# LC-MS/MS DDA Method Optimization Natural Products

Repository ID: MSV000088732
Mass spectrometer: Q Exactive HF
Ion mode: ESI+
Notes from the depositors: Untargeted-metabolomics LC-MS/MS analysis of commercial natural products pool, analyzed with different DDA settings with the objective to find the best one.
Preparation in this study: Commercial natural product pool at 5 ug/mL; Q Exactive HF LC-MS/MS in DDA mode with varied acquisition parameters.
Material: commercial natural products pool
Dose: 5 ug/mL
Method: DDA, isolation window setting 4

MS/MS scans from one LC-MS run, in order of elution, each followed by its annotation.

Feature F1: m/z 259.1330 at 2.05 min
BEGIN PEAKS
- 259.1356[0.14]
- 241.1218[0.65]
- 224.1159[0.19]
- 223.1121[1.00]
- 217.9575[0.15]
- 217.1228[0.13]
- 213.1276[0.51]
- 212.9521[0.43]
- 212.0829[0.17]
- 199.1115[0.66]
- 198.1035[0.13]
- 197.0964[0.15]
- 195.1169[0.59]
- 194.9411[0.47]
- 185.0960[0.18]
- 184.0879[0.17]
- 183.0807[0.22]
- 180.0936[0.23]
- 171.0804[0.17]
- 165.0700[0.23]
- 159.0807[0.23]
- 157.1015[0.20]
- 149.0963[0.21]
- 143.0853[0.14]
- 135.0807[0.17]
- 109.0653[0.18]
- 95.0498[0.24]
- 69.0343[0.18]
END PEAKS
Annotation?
The ion is C16H19O3+. Estimated probability 1.00.
Annotated peaks: 69.0343 C4H5O+; 95.0498 C6H7O+; 109.0653 C7H9O+; 135.0807 C9H11O+; 143.0853 C11H11+; 149.0963 C10H13O+; 157.1015 C12H13+; 159.0807 C11H11O+; 165.0700 C13H9+; 171.0804 C12H11O+; 180.0936 C14H12+•; 183.0807 C13H11O+; 184.0879 C13H12O+•; 185.0960 C13H13O+; 195.1169 C15H15+; 197.0964 C14H13O+; 198.1035 C14H14O+•; 199.1115 C14H15O+; 212.0829 C14H12O2+•; 213.1276 C15H17O+; 217.1228 C14H17O2+; 223.1121 C16H15O+; 241.1218 C16H17O2+; 259.1356 precursor

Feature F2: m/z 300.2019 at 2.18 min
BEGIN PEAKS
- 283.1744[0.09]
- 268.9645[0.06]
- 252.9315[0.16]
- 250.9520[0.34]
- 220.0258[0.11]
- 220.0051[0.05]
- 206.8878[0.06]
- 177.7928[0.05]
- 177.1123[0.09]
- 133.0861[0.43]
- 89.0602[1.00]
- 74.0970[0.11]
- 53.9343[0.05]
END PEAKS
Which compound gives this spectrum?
The ion is C12H30NO7+. Another ion of the same compound would help confirm this. Estimated probability 0.96.
Annotated peaks: 89.0602 C4H9O2+; 133.0861 C6H13O3+

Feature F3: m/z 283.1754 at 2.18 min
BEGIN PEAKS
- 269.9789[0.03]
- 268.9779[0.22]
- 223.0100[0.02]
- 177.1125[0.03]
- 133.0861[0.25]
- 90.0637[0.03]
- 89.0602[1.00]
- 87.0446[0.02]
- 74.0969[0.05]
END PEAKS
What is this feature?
C12H26O7, seen as [M+H]+; assigned to Hexaethylene glycol, OCCOCCOCCOCCOCCOCCO. Class: Organooxygen compounds. Estimated probability 0.91.
Candidates for C12H26O7 [M+H]+, with the chance of each: Hexaethylene glycol, OCCOCCOCCOCCOCCOCCO (0.91); something else (0.09)
Annotated peaks: 89.0602 C4H9O2+; 133.0861 C6H13O3+

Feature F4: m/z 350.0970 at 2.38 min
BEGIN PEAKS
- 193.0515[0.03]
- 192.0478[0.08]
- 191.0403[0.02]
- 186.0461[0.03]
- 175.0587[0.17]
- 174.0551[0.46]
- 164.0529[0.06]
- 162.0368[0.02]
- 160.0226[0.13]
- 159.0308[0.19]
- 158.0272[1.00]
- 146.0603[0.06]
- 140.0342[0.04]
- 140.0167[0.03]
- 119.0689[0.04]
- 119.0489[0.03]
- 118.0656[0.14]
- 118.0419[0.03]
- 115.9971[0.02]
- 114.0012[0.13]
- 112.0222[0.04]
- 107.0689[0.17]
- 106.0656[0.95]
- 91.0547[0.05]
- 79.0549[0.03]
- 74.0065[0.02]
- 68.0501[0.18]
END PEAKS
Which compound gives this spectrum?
Ion formula probably C16H17FN3O3S+. Estimated probability 0.71.
Annotated peaks: 68.0501 C4H6N+; 146.0603 C9H8NO+; 158.0272 C6H8NO2S+; 164.0529 C9H10NS+; 174.0551 C10H8NO2+; 192.0478 C10H10NOS+

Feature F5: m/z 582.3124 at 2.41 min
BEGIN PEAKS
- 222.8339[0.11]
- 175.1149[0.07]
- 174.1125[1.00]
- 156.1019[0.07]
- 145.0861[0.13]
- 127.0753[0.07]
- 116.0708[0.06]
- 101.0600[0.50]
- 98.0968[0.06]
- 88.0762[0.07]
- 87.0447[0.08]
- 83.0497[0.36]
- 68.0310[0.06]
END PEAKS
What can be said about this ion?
The ion is C26H48NO13+. Estimated probability 0.96.
Annotated peaks: 83.0497 C5H7O+; 87.0447 C4H7O2+; 88.0762 C4H10NO+; 98.0968 C6H12N+; 101.0600 C5H9O2+; 116.0708 C5H10NO2+; 127.0753 C7H11O2+; 145.0861 C7H13O3+; 156.1019 C8H14NO2+; 174.1125 C8H16NO3+
